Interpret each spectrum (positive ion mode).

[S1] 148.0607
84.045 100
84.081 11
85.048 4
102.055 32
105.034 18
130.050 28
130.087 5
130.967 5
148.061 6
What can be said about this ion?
glutamic acid, NC(CCC(=O)O)C(=O)O; C5H9NO4, [M+H]+. No standard was run. Estimated probability 0.92. Observed at 1.2 min.
Peaks: 84.045: C4H6NO+ (loss of CH2O2 + H2O); 102.055: C4H8NO2+ (loss of CH2O2); 130.050: C5H8NO3+ (loss of H2O); 148.061: precursor
Structure candidates for C5H9NO4 [M+H]+, most likely first: glutamic acid, NC(CCC(=O)O)C(=O)O 0.92; none of these 0.08

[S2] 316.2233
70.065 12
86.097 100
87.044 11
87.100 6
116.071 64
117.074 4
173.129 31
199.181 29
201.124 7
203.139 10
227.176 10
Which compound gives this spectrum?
C15H30N3O4+; most likely C15H29N3O4 as [M+H]+. No structure assigned. Estimated probability 0.99. Observed at 1.6 min.
Peaks: 70.065: C4H8N+; 86.097: C5H12N+; 87.044: C4H7O2+; 116.071: C5H10NO2+; 173.129: C8H17N2O2+; 199.181: C11H23N2O+; 201.124: C9H17N2O3+; 203.139: C9H19N2O3+; 227.176: C12H23N2O2+ (loss of C3H7NO2)

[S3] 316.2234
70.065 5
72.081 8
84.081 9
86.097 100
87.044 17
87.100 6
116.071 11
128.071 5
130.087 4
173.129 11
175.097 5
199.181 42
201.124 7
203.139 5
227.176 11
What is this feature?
C15H30N3O4+; most likely C15H29N3O4 as [M+H]+. No structure assigned. Estimated probability 1.00. Observed at 1.3 min.
Peaks: 70.065: C4H8N+; 72.081: C4H10N+; 84.081: C5H10N+; 86.097: C5H12N+; 87.044: C4H7O2+; 116.071: C5H10NO2+; 128.071: C6H10NO2+; 130.087: C6H12NO2+; 173.129: C8H17N2O2+; 175.097: C8H15O4+; 199.181: C11H23N2O+; 201.124: C9H17N2O3+; 203.139: C9H19N2O3+; 227.176: C12H23N2O2+ (loss of C3H7NO2)
Structure candidates for C15H29N3O4 [M+H]+, most likely first: Ile-Ala-Ile, CCC(C)C(N)C(=O)NC(C)C(=O)NC(C(=O)O)C(C)CC 0.05; Ile-Ile-Ala, CCC(C)C(N)C(=O)NC(C(=O)NC(C)C(=O)O)C(C)CC 0.04; Leu-Ala-Ile, CCC(C)C(NC(=O)C(C)NC(=O)C(N)CC(C)C)C(=O)O 0.04; Ile-Leu-Ala, CCC(C)C(N)C(=O)NC(CC(C)C)C(=O)NC(C)C(=O)O 0.04; none of these 0.83

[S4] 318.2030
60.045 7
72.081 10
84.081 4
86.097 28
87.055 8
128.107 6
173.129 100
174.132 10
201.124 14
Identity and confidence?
C14H28N3O5+; most likely C14H27N3O5 as [M+H]+. No structure assigned. Estimated probability 1.00. Observed at 1.9 min.
Peaks: 60.045: C2H6NO+; 72.081: C4H10N+; 84.081: C5H10N+; 86.097: C5H12N+; 87.055: C3H7N2O+; 128.107: C7H14NO+; 173.129: C8H17N2O2+; 201.124: C9H17N2O3+
Structure candidates for C14H27N3O5 [M+H]+, most likely first: Ser-Ile-Val, CCC(C)C(NC(=O)C(N)CO)C(=O)NC(C(=O)O)C(C)C 0.35; Ser-Leu-Val, CC(C)CC(NC(=O)C(N)CO)C(=O)NC(C(=O)O)C(C)C 0.11; none of these 0.54

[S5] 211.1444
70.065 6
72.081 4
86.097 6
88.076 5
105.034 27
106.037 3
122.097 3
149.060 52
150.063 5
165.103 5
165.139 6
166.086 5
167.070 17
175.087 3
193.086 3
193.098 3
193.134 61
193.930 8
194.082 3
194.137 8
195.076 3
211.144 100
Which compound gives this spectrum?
The ion is C11H19N2O2+. Estimated probability 0.94. Observed at 1.7 min.
Peaks: 70.065: C4H8N+; 72.081: C4H10N+; 86.097: C5H12N+; 88.076: C4H10NO+; 105.034: C7H5O+; 122.097: C8H12N+ (loss of C3H7NO2); 165.103: C9H13N2O+ (loss of C2H6O); 165.139: C10H17N2+ (loss of CH2O2); 166.086: C9H12NO2+ (loss of C2H7N); 193.134: C11H17N2O+ (loss of H2O); 211.144: precursor

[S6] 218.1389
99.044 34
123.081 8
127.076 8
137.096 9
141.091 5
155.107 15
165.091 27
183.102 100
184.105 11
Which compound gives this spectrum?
C10H20NO4+; most likely C10H16O4 as [M+NH4]+. No structure assigned. Estimated probability 0.99. Observed at 1.7 min.
Peaks: 99.044: C5H7O2+; 123.081: C8H11O+ (loss of C2H9NO3); 127.076: C7H11O2+ (loss of C3H9NO2); 137.096: C9H13O+ (loss of CH7NO3); 141.091: C8H13O2+ (loss of C2H7NO2); 155.107: C9H15O2+ (loss of CH5NO2); 165.091: C10H13O2+ (loss of 2 H2O + NH3); 183.102: C10H15O3+ (loss of H2O + NH3)
Structure candidates for C10H16O4 [M+NH4]+, most likely first: 6,9-dioxo-decanoic acid, CC(=O)CCC(=O)CCCCC(=O)O 0.18; none of these 0.82

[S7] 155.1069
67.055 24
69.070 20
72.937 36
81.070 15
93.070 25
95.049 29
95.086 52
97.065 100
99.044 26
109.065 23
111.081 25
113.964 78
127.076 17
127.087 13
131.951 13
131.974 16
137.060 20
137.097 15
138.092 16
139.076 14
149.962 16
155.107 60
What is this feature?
C9H15O2+; most likely C9H14O2 as [M+H]+. No structure assigned. Estimated probability 0.96. Observed at 1.3 min.
Peaks: 67.055: C5H7+ (loss of C4H8O2); 69.070: C5H9+ (loss of C4H6O2); 81.070: C6H9+ (loss of C3H6O2); 93.070: C7H9+ (loss of C2H6O2); 95.049: C6H7O+ (loss of C3H8O); 95.086: C7H11+ (loss of C2H4O2); 97.065: C6H9O+ (loss of C3H6O); 99.044: C5H7O2+ (loss of C4H8); 109.065: C7H9O+ (loss of C2H6O); 111.081: C7H11O+ (loss of C2H4O); 127.076: C7H11O2+ (loss of C2H4); 137.097: C9H13O+ (loss of H2O); 139.076: C8H11O2+ (loss of CH4); 155.107: precursor

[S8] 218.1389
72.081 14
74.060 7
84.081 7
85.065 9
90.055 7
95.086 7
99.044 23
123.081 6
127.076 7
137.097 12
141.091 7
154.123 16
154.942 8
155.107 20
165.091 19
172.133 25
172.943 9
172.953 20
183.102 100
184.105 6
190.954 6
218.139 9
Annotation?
The ion is C10H20NO4+. Estimated probability 1.00. Observed at 1.5 min.
Peaks: 85.065: C5H9O+; 95.086: C7H11+; 99.044: C5H7O2+; 123.081: C8H11O+ (loss of C2H9NO3); 127.076: C7H11O2+ (loss of C3H9NO2); 137.097: C9H13O+ (loss of CH7NO3); 141.091: C8H13O2+ (loss of C2H7NO2); 154.123: C9H16NO+ (loss of CH2O2 + H2O); 155.107: C9H15O2+ (loss of CH5NO2); 165.091: C10H13O2+ (loss of 2 H2O + NH3); 172.133: C9H18NO2+ (loss of CH2O2); 183.102: C10H15O3+ (loss of H2O + NH3); 218.139: precursor

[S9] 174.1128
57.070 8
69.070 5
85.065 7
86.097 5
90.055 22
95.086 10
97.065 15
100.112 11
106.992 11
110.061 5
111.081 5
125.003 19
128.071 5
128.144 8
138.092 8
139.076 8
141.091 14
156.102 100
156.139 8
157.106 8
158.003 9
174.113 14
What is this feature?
C8H16NO3+; most likely C8H15NO3 as [M+H]+. No structure assigned. Estimated probability 0.77. Observed at 1.6 min.
Peaks: 57.070: C4H9+; 69.070: C5H9+; 85.065: C5H9O+ (loss of C3H7NO2); 86.097: C5H12N+ (loss of C3H4O3); 90.055: C3H8NO2+ (loss of C5H8O); 95.086: C7H11+ (loss of CH5NO3); 97.065: C6H9O+ (loss of C2H7NO2); 100.112: C6H14N+ (loss of C2H2O3); 110.061: C6H8NO+ (loss of C2H8O2); 111.081: C7H11O+ (loss of CH5NO2); 128.071: C6H10NO2+ (loss of C2H6O); 138.092: C8H12NO+ (loss of 2 H2O); 139.076: C8H11O2+ (loss of H2O + NH3); 156.102: C8H14NO2+ (loss of H2O); 174.113: precursor

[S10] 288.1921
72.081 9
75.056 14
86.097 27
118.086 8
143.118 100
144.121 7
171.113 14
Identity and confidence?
C13H26N3O4+; most likely C13H25N3O4 as [M+H]+. No structure assigned. Estimated probability 0.97. Observed at 1.9 min.
Peaks: 72.081: C4H10N+; 75.056: C2H7N2O+; 86.097: C5H12N+; 118.086: C5H12NO2+; 143.118: C7H15N2O+; 171.113: C8H15N2O2+
Structure candidates for C13H25N3O4 [M+H]+, most likely first: Gly-Ile-Val, CCC(C)C(NC(=O)CN)C(=O)NC(C(=O)O)C(C)C 0.23; Gly-Leu-Val, CC(C)CC(NC(=O)CN)C(=O)NC(C(=O)O)C(C)C 0.07; none of these 0.70

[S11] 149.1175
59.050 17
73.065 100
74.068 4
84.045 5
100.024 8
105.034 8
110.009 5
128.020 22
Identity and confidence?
C7H17O3+; most likely C7H16O3 as [M+H]+. No structure assigned. Estimated probability 0.98. Observed at 1.9 min.
Peaks: 59.050: C3H7O+ (loss of C4H10O2); 73.065: C4H9O+ (loss of C3H8O2)

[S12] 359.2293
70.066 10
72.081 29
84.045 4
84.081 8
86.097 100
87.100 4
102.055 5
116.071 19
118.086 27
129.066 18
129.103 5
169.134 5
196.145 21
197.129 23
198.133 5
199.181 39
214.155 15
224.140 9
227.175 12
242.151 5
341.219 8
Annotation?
C16H31N4O5+; most likely C16H30N4O5 as [M+H]+. No structure assigned. Estimated probability 0.98. Observed at 1.8 min.
Peaks: 70.066: C4H8N+; 72.081: C4H10N+; 84.045: C4H6NO+; 84.081: C5H10N+; 86.097: C5H12N+; 102.055: C4H8NO2+; 116.071: C5H10NO2+; 118.086: C5H12NO2+; 129.066: C5H9N2O2+; 129.103: C6H13N2O+; 169.134: C9H17N2O+; 196.145: C10H18N3O+; 197.129: C10H17N2O2+; 199.181: C11H23N2O+; 214.155: C10H20N3O2+; 224.140: C11H18N3O2+; 227.175: C12H23N2O2+; 242.151: C11H20N3O3+; 341.219: C16H29N4O4+ (loss of H2O)
Structure candidates for C16H30N4O5 [M+H]+, most likely first: Gln-Leu-Val, CC(C)CC(NC(=O)C(N)CCC(N)=O)C(=O)NC(C(=O)O)C(C)C 0.12; Gln-Ile-Val, CCC(C)C(NC(=O)C(N)CCC(N)=O)C(=O)NC(C(=O)O)C(C)C 0.08; none of these 0.80

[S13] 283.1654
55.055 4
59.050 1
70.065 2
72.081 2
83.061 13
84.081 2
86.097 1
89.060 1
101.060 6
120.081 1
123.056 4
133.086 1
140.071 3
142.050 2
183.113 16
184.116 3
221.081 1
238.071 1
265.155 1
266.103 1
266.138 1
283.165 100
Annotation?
Best ion formula, uncertain: C14H23N2O4+. Estimated probability 0.64. Observed at 1.2 min.
Peaks: 55.055: C4H7+; 59.050: C3H7O+; 70.065: C4H8N+; 72.081: C4H10N+; 83.061: C4H7N2+; 84.081: C5H10N+; 86.097: C5H12N+; 101.060: C5H9O2+; 120.081: C8H10N+; 123.056: C6H7N2O+; 140.071: C7H10NO2+; 142.050: C6H8NO3+; 183.113: C9H15N2O2+; 265.155: C14H21N2O3+ (loss of H2O); 266.138: C14H20NO4+ (loss of NH3); 283.165: precursor

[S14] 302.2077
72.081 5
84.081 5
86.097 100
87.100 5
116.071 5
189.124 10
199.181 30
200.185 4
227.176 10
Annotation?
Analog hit: H-Leu-Ile-OH | CCC(C)C(NC(=O)C(N)CC(C)C)C(=O)O | [M+H]+ | delta +57.0215 | +C2H3NO. That gives C14H27N3O4 ([M+H]+). The scaffold is a hypothesis. Observed at 1.2 min.
Peaks: 72.081: C4H10N+; 84.081: C5H10N+; 86.097: C5H12N+; 116.071: C5H10NO2+; 189.124: C8H17N2O3+; 199.181: C11H23N2O+

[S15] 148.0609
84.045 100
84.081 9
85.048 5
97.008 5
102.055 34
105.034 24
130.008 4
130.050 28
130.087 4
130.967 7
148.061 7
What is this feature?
glutamic acid, NC(CCC(=O)O)C(=O)O; C5H9NO4, [M+H]+. No standard was run. Estimated probability 0.92. Observed at 1.4 min.
Peaks: 84.045: C4H6NO+ (loss of CH2O2 + H2O); 102.055: C4H8NO2+ (loss of CH2O2); 130.050: C5H8NO3+ (loss of H2O); 148.061: precursor
Structure candidates for C5H9NO4 [M+H]+, most likely first: glutamic acid, NC(CCC(=O)O)C(=O)O 0.92; none of these 0.08

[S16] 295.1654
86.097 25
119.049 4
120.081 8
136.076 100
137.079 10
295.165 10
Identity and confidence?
H-Tyr-Ile-OH, CCC(C)C(NC(=O)C(N)Cc1ccc(O)cc1)C(=O)O or a close isomer (C15H22N2O4, [M+H]+). Class: Carboxylic acids and derivatives. Estimated probability 0.91. Observed at 1.5 min.
Peaks: 86.097: C5H12N+; 119.049: C8H7O+; 120.081: C8H10N+; 136.076: C8H10NO+; 295.165: precursor
Structure candidates for C15H22N2O4 [M+H]+, most likely first: H-Tyr-Ile-OH, CCC(C)C(NC(=O)C(N)Cc1ccc(O)cc1)C(=O)O 0.16; H-Tyr-Leu-OH, CC(C)CC(NC(=O)C(N)Cc1ccc(O)cc1)C(=O)O 0.09; none of these 0.75

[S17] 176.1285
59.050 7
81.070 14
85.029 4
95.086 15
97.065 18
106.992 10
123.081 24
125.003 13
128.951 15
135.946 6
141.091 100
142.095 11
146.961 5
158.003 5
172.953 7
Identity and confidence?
C8H18NO3+; most likely C8H14O3 as [M+NH4]+. No structure assigned. Estimated probability 0.93. Observed at 1.4 min.
Peaks: 59.050: C3H7O+; 81.070: C6H9+ (loss of C2H9NO3); 85.029: C4H5O2+ (loss of C4H13NO); 95.086: C7H11+ (loss of CH7NO3); 97.065: C6H9O+ (loss of C2H9NO2); 123.081: C8H11O+ (loss of 2 H2O + NH3); 141.091: C8H13O2+ (loss of H2O + NH3)
Structure candidates for C8H14O3 [M+NH4]+, most likely first: 5-ethyl-5-[(1R)-1-hydroxyethyl]oxolan-2-one, CCC1(C(C)O)CCC(=O)O1 0.05; 4-ethyl-5-oxohexanoic acid, CCC(CCC(=O)O)C(C)=O 0.05; 6-(1-hydroxyethyl)-5-methyloxan-2-one, CC(O)C1OC(=O)CCC1C 0.04; none of these 0.86

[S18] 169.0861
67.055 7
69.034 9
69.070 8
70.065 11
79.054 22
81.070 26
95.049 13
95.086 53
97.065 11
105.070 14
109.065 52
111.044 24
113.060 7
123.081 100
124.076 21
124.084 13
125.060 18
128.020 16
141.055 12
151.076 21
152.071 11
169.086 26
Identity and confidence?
Precursor ion composition C9H13O3+; no structure assigned. Observed at 1.7 min.
Peaks: 67.055: C5H7+; 69.034: C4H5O+; 69.070: C5H9+; 79.054: C6H7+ (loss of C3H6O3); 81.070: C6H9+ (loss of C3H4O3); 95.049: C6H7O+ (loss of C3H6O2); 95.086: C7H11+ (loss of C2H2O3); 97.065: C6H9O+ (loss of C3H4O2); 105.070: C8H9+ (loss of CH2O2 + H2O); 109.065: C7H9O+ (loss of C2H4O2); 111.044: C6H7O2+ (loss of C3H6O); 113.060: C6H9O2+ (loss of C3H4O); 123.081: C8H11O+ (loss of CH2O2); 125.060: C7H9O2+ (loss of C2H4O); 141.055: C7H9O3+ (loss of C2H4); 151.076: C9H11O2+ (loss of H2O); 169.086: precursor

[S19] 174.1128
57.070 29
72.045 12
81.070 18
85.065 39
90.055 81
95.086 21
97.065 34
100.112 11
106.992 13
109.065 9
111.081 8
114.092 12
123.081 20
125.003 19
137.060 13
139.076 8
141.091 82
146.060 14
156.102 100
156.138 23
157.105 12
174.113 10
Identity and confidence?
The ion is C8H16NO3+. Estimated probability 1.00. Observed at 1.4 min.
Peaks: 57.070: C4H9+; 72.045: C3H6NO+; 81.070: C6H9+ (loss of C2H7NO3); 85.065: C5H9O+ (loss of C3H7NO2); 90.055: C3H8NO2+ (loss of C5H8O); 95.086: C7H11+ (loss of CH5NO3); 97.065: C6H9O+ (loss of C2H7NO2); 100.112: C6H14N+ (loss of C2H2O3); 109.065: C7H9O+ (loss of CH7NO2); 111.081: C7H11O+ (loss of CH5NO2); 114.092: C6H12NO+ (loss of C2H4O2); 139.076: C8H11O2+ (loss of H2O + NH3); 156.102: C8H14NO2+ (loss of H2O); 174.113: precursor

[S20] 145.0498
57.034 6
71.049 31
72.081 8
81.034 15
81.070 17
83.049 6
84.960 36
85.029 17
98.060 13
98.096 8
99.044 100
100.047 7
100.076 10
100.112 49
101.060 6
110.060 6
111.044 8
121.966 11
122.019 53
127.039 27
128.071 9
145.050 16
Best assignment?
The ion is C6H9O4+. May be an in-source fragment. Estimated probability 1.00. Observed at 1.7 min.
Peaks: 57.034: C3H5O+ (loss of C3H4O3); 71.049: C4H7O+ (loss of C2H2O3); 81.034: C5H5O+ (loss of CH2O2 + H2O); 83.049: C5H7O+ (loss of CH2O3); 85.029: C4H5O2+ (loss of C2H4O2); 99.044: C5H7O2+ (loss of CH2O2); 101.060: C5H9O2+ (loss of CO2); 127.039: C6H7O3+ (loss of H2O); 145.050: precursor

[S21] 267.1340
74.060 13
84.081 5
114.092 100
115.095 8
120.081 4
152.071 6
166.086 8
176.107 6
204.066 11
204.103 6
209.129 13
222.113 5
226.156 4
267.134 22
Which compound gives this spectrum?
C13H19N2O4+; most likely C13H18N2O4 as [M+H]+. No structure assigned. Estimated probability 0.83. Observed at 1.2 min.
Peaks: 74.060: C3H8NO+; 84.081: C5H10N+; 114.092: C6H12NO+; 120.081: C8H10N+; 152.071: C8H10NO2+; 166.086: C9H12NO2+; 176.107: C11H14NO+ (loss of C2H5NO3); 204.066: C11H10NO3+ (loss of C2H9NO); 204.103: C12H14NO2+ (loss of CH5NO2); 209.129: C11H17N2O2+ (loss of C2H2O2); 222.113: C12H16NO3+ (loss of CH3NO); 267.134: precursor

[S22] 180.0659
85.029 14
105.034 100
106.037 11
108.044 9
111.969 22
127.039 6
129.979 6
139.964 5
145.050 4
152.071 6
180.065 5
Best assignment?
The ion is C9H10NO3+. Estimated probability 1.00. Observed at 1.7 min.
Peaks: 85.029: C4H5O2+ (loss of C5H5NO); 105.034: C7H5O+ (loss of C2H5NO2); 108.044: C6H6NO+ (loss of C3H4O2); 127.039: C6H7O3+ (loss of C3H3N); 152.071: C8H10NO2+ (loss of CO); 180.065: precursor

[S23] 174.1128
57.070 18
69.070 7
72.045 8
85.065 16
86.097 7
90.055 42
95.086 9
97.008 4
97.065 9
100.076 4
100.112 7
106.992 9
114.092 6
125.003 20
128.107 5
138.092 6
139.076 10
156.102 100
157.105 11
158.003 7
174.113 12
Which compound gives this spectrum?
The ion is C8H16NO3+. Estimated probability 1.00. Observed at 1.8 min.
Peaks: 57.070: C4H9+; 69.070: C5H9+; 72.045: C3H6NO+; 85.065: C5H9O+ (loss of C3H7NO2); 86.097: C5H12N+ (loss of C3H4O3); 90.055: C3H8NO2+ (loss of C5H8O); 95.086: C7H11+ (loss of CH5NO3); 97.065: C6H9O+ (loss of C2H7NO2); 100.076: C5H10NO+ (loss of C3H6O2); 100.112: C6H14N+ (loss of C2H2O3); 114.092: C6H12NO+ (loss of C2H4O2); 128.107: C7H14NO+ (loss of CH2O2); 138.092: C8H12NO+ (loss of 2 H2O); 139.076: C8H11O2+ (loss of H2O + NH3); 156.102: C8H14NO2+ (loss of H2O); 174.113: precursor

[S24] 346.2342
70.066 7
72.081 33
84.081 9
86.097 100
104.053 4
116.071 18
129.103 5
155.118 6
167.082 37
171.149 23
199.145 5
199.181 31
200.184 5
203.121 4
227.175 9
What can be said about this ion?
C16H32N3O5+; most likely C16H31N3O5 as [M+H]+. No structure assigned. Estimated probability 0.94. Observed at 1.8 min.
Peaks: 70.066: C4H8N+; 72.081: C4H10N+; 84.081: C5H10N+; 86.097: C5H12N+; 116.071: C5H10NO2+; 129.103: C6H13N2O+; 155.118: C8H15N2O+; 167.082: C8H11N2O2+; 171.149: C9H19N2O+; 199.145: C10H19N2O2+; 199.181: C11H23N2O+; 227.175: C12H23N2O2+

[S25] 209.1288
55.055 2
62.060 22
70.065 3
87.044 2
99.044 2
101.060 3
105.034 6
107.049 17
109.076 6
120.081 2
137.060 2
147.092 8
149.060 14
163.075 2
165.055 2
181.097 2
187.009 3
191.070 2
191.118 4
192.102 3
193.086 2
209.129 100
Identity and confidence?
The ion is C11H17N2O2+. Estimated probability 0.95. Observed at 1.2 min.
Peaks: 55.055: C4H7+; 62.060: C2H8NO+; 70.065: C4H8N+; 87.044: C4H7O2+; 99.044: C5H7O2+; 101.060: C5H9O2+; 105.034: C7H5O+; 107.049: C7H7O+; 109.076: C6H9N2+; 120.081: C8H10N+ (loss of C3H7NO2); 137.060: C8H9O2+ (loss of C3H8N2); 147.092: C9H11N2+ (loss of C2H6O2); 149.060: C9H9O2+ (loss of C2H8N2); 163.075: C10H11O2+ (loss of CH6N2); 181.097: C9H13N2O2+ (loss of C2H4); 191.118: C11H15N2O+ (loss of H2O); 192.102: C11H14NO2+ (loss of NH3); 209.129: precursor

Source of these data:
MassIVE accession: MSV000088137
